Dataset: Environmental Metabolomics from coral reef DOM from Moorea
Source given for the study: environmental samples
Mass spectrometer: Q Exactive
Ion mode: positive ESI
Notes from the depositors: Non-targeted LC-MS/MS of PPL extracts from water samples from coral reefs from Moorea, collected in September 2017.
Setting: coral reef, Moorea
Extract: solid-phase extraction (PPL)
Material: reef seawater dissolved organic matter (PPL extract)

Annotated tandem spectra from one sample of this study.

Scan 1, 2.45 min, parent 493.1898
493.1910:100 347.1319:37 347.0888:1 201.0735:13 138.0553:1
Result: Likely formula C19H34O13 ([M+Na]+, ion C19H34NaO13+). Confidence 0.97.
Fragment ions: m/z 493.1910 precursor; m/z 347.1319 C13H24NaO9+; m/z 201.0735 C7H14NaO5+
Ranked candidates for C19H34O13 [M+Na]+: COC1OC(C)C(O)C(O)C1OC1OC(C)C(O)C(O)C1OC1OC(C)C(O)C(O)C1O (0.05); COC1OC(C)C(OC2OC(C)C(O)C(OC3OC(C)C(O)C(O)C3O)C2O)C(O)C1O (0.05); COC1OC(C)C(O)C(OC2OC(C)C(O)C(O)C2O)C1OC1OC(C)C(O)C(O)C1O (0.05); other (0.85)

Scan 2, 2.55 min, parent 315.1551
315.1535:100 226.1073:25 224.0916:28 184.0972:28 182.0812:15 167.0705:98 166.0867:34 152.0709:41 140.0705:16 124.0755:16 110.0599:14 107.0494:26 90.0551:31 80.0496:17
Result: No annotation.

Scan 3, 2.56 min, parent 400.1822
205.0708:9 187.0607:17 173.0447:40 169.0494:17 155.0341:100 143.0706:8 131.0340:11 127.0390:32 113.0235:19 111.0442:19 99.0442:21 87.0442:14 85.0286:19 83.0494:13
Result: Likely formula C15H26O11 ([M+NH4]+, ion C15H30NO11+). Class: Organooxygen compounds. Confidence 0.96.
Fragment ions: m/z 205.0708 C8H13O6+; m/z 187.0607 C8H11O5+; m/z 173.0447 C7H9O5+; m/z 169.0494 C8H9O4+; m/z 155.0341 C7H7O4+; m/z 143.0706 C7H11O3+; m/z 131.0340 C5H7O4+; m/z 127.0390 C6H7O3+; m/z 113.0235 C5H5O3+; m/z 111.0442 C6H7O2+; m/z 99.0442 C5H7O2+; m/z 87.0442 C4H7O2+; m/z 85.0286 C4H5O2+; m/z 83.0494 C5H7O+

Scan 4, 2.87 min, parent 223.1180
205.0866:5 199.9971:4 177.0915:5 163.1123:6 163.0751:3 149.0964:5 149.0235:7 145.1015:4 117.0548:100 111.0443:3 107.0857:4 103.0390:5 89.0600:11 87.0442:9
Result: Likely formula C9H18O6 ([M+H]+, ion C9H19O6+). Confidence 0.95.
Fragment ions: m/z 117.0548 C5H9O3+; m/z 107.0857 C8H11+; m/z 103.0390 C4H7O3+; m/z 89.0600 C4H9O2+; m/z 87.0442 C4H7O2+

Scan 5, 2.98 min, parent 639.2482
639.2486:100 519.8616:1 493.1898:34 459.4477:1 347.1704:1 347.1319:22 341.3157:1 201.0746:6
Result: Likely formula C25H44O17 ([M+Na]+, ion C25H44NaO17+). Class: Organooxygen compounds. Confidence 0.97.
Fragment ions: m/z 639.2486 precursor; m/z 493.1898 C19H34NaO13+; m/z 347.1319 C13H24NaO9+
Ranked candidates for C25H44O17 [M+Na]+: COC1OC(C)C(OC2OC(C)C(O)C(O)C2OC2OC(C)C(O)C(O)C2O)C(O)C1OC1OC(C)C(O)C(O)C1O (0.16); COC1OC(C)C(O)C(O)C1OC1OC(C)C(O)C(O)C1OC1OC(C)C(O)C(O)C1OC1OC(C)C(O)C(O)C1O (0.15); COC1OC(C)C(O)C(O)C1OC1OC(C)C(O)C(O)C1OC1OC(C)C(O)C(OC2OC(C)C(O)C(O)C2O)C1O (0.14); other (0.55)

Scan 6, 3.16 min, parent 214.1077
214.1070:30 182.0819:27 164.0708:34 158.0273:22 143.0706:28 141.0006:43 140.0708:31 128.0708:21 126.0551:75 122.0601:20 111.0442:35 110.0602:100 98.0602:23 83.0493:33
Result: Composition C10H16NO4+; not identified further. Confidence 0.91.
Fragment ions: m/z 214.1070 precursor; m/z 182.0819 C9H12NO3+ (CH4O lost); m/z 164.0708 C9H10NO2+ (CH6O2 lost); m/z 143.0706 C7H11O3+ (C3H5NO lost); m/z 140.0708 C7H10NO2+ (C3H6O2 lost); m/z 128.0708 C6H10NO2+ (C4H6O2 lost); m/z 126.0551 C6H8NO2+ (C4H8O2 lost); m/z 122.0601 C7H8NO+ (C3H8O3 lost); m/z 111.0442 C6H7O2+; m/z 110.0602 C6H8NO+; m/z 98.0602 C5H8NO+; m/z 83.0493 C5H7O+

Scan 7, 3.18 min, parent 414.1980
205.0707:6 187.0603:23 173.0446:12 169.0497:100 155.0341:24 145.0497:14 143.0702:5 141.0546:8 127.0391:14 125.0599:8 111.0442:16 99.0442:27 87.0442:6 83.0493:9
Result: Likely formula C16H28O11 ([M+NH4]+, ion C16H32NO11+). Confidence 0.93.
Fragment ions: m/z 205.0707 C8H13O6+; m/z 187.0603 C8H11O5+; m/z 173.0446 C7H9O5+; m/z 169.0497 C8H9O4+; m/z 155.0341 C7H7O4+; m/z 145.0497 C6H9O4+; m/z 143.0702 C7H11O3+; m/z 141.0546 C7H9O3+; m/z 127.0391 C6H7O3+; m/z 125.0599 C7H9O2+; m/z 111.0442 C6H7O2+; m/z 99.0442 C5H7O2+; m/z 87.0442 C4H7O2+; m/z 83.0493 C5H7O+

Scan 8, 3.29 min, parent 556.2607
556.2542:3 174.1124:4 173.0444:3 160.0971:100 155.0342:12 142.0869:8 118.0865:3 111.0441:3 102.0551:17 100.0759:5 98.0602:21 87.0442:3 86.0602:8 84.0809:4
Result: Precursor ion composition C23H42NO14+; no structure assigned.
Fragment ions: m/z 556.2542 precursor; m/z 174.1124 C8H16NO3+; m/z 160.0971 C7H14NO3+; m/z 155.0342 C7H7O4+

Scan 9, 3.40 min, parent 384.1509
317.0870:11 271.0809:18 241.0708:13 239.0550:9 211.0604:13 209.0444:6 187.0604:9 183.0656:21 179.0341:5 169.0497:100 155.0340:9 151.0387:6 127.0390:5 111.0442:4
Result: Likely formula C14H22O11 ([M+NH4]+, ion C14H26NO11+). Confidence 0.98.
Fragment ions: m/z 317.0870 C13H17O9+ (CH9NO2 lost); m/z 271.0809 C12H15O7+; m/z 241.0708 C11H13O6+; m/z 239.0550 C11H11O6+; m/z 211.0604 C10H11O5+; m/z 209.0444 C10H9O5+; m/z 187.0604 C8H11O5+; m/z 183.0656 C9H11O4+; m/z 179.0341 C9H7O4+; m/z 169.0497 C8H9O4+; m/z 155.0340 C7H7O4+; m/z 151.0387 C8H7O3+; m/z 127.0390 C6H7O3+; m/z 111.0442 C6H7O2+

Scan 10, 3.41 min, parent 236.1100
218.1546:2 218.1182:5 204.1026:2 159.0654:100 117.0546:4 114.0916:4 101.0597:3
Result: Unassigned.

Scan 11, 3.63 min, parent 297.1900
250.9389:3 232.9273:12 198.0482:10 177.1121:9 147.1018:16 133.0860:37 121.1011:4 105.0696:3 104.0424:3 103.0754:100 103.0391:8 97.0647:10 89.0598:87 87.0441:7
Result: Likely formula C13H28O7 ([M+H]+, ion C13H29O7+). Confidence 0.97.
Fragment ions: m/z 177.1121 C8H17O4+; m/z 147.1018 C7H15O3+; m/z 133.0860 C6H13O3+; m/z 103.0754 C5H11O2+; m/z 103.0391 C4H7O3+; m/z 97.0647 C6H9O+; m/z 89.0598 C4H9O2+; m/z 87.0441 C4H7O2+
Ranked candidates for C13H28O7 [M+H]+: hexaethylene glycol monomethyl ether, COCCOCCOCCOCCOCCOCCO (0.46); other (0.54)

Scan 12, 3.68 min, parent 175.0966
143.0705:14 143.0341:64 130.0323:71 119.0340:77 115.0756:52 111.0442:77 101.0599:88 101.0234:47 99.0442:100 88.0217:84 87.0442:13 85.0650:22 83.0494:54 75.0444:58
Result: Composition C8H15O4+; not identified further. Confidence 1.00.
Fragment ions: m/z 143.0705 C7H11O3+ (CH4O lost); m/z 119.0340 C4H7O4+ (C4H8 lost); m/z 115.0756 C6H11O2+ (C2H4O2 lost); m/z 111.0442 C6H7O2+ (C2H8O2 lost); m/z 101.0599 C5H9O2+ (C3H6O2 lost); m/z 101.0234 C4H5O3+ (C4H10O lost); m/z 99.0442 C5H7O2+ (C3H8O2 lost); m/z 87.0442 C4H7O2+ (C4H8O2 lost); m/z 85.0650 C5H9O+ (C3H6O3 lost); m/z 83.0494 C5H7O+ (C3H8O3 lost); m/z 75.0444 C3H7O2+

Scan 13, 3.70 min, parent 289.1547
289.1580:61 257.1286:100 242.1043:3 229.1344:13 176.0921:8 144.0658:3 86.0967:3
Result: Unassigned.

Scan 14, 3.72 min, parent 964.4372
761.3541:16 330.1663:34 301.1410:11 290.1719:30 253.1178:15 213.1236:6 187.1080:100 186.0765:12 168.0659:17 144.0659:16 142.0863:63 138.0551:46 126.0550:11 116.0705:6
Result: Likely formula C40H65N7O20 ([M+H]+, ion C40H66N7O20+). Confidence 0.91.
Fragment ions: m/z 761.3541 C31H57N2O19+; m/z 330.1663 C14H24N3O6+; m/z 301.1410 C14H17N6O2+; m/z 253.1178 C12H17N2O4+; m/z 213.1236 C10H17N2O3+; m/z 187.1080 C8H15N2O3+; m/z 186.0765 C8H12NO4+; m/z 168.0659 C8H10NO3+; m/z 144.0659 C6H10NO3+; m/z 142.0863 C7H12NO2+; m/z 138.0551 C7H8NO2+; m/z 126.0550 C6H8NO2+; m/z 116.0705 C5H10NO2+

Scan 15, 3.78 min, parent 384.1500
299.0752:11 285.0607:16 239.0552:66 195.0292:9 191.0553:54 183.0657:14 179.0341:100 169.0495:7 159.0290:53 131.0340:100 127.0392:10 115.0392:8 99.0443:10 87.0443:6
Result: Likely formula C14H22O11 ([M+NH4]+, ion C14H26NO11+). Confidence 0.93.
Fragment ions: m/z 285.0607 C12H13O8+ (C2H13NO3 lost); m/z 239.0552 C11H11O6+; m/z 195.0292 C9H7O5+; m/z 191.0553 C7H11O6+; m/z 183.0657 C9H11O4+; m/z 179.0341 C9H7O4+; m/z 169.0495 C8H9O4+; m/z 159.0290 C6H7O5+; m/z 131.0340 C5H7O4+; m/z 127.0392 C6H7O3+; m/z 115.0392 C5H7O3+; m/z 99.0443 C5H7O2+; m/z 87.0443 C4H7O2+

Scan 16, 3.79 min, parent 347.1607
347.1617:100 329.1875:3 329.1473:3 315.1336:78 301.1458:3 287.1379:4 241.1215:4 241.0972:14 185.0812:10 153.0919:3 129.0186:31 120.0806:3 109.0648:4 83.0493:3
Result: Best ion formula, uncertain: C18H23N2O5+. Confidence 0.72.
Fragment ions: m/z 347.1617 precursor; m/z 315.1336 C17H19N2O4+ (CH4O lost); m/z 241.0972 C14H13N2O2+; m/z 185.0812 C9H13O4+; m/z 129.0186 C5H5O4+; m/z 109.0648 C7H9O+; m/z 83.0493 C5H7O+

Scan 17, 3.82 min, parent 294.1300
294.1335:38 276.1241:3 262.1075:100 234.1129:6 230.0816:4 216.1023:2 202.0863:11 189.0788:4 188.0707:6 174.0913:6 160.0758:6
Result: Unknown.

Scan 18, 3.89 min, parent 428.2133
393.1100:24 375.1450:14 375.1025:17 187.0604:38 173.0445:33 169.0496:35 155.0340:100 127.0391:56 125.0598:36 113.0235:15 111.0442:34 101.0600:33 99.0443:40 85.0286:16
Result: Likely formula C17H30O11 ([M+NH4]+, ion C17H34NO11+). Confidence 0.99.
Fragment ions: m/z 187.0604 C8H11O5+; m/z 173.0445 C7H9O5+; m/z 169.0496 C8H9O4+; m/z 155.0340 C7H7O4+; m/z 127.0391 C6H7O3+; m/z 125.0598 C7H9O2+; m/z 113.0235 C5H5O3+; m/z 111.0442 C6H7O2+; m/z 101.0600 C5H9O2+; m/z 99.0443 C5H7O2+; m/z 85.0286 C4H5O2+

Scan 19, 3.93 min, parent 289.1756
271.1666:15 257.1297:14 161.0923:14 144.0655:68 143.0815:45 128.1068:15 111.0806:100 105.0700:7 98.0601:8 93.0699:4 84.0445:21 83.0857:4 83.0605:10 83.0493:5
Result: Likely formula C13H24N2O5 ([M+H]+, ion C13H25N2O5+). Confidence 0.91.
Fragment ions: m/z 161.0923 C6H13N2O3+; m/z 144.0655 C6H10NO3+; m/z 143.0815 C6H11N2O2+; m/z 128.1068 C7H14NO+; m/z 111.0806 C7H11O+; m/z 105.0700 C8H9+; m/z 98.0601 C5H8NO+; m/z 84.0445 C4H6NO+; m/z 83.0857 C6H11+; m/z 83.0605 C4H7N2+; m/z 83.0493 C5H7O+

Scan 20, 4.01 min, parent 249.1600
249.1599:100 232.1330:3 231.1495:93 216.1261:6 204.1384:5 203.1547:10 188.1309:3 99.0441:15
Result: Likely formula C14H20N2O2 ([M+H]+, ion C14H21N2O2+). Confidence 0.74.
Fragment ions: m/z 249.1599 precursor; m/z 231.1495 C14H19N2O+ (H2O lost); m/z 204.1384 C13H18NO+ (CH3NO lost); m/z 203.1547 C13H19N2+ (CH2O2 lost); m/z 99.0441 C5H7O2+
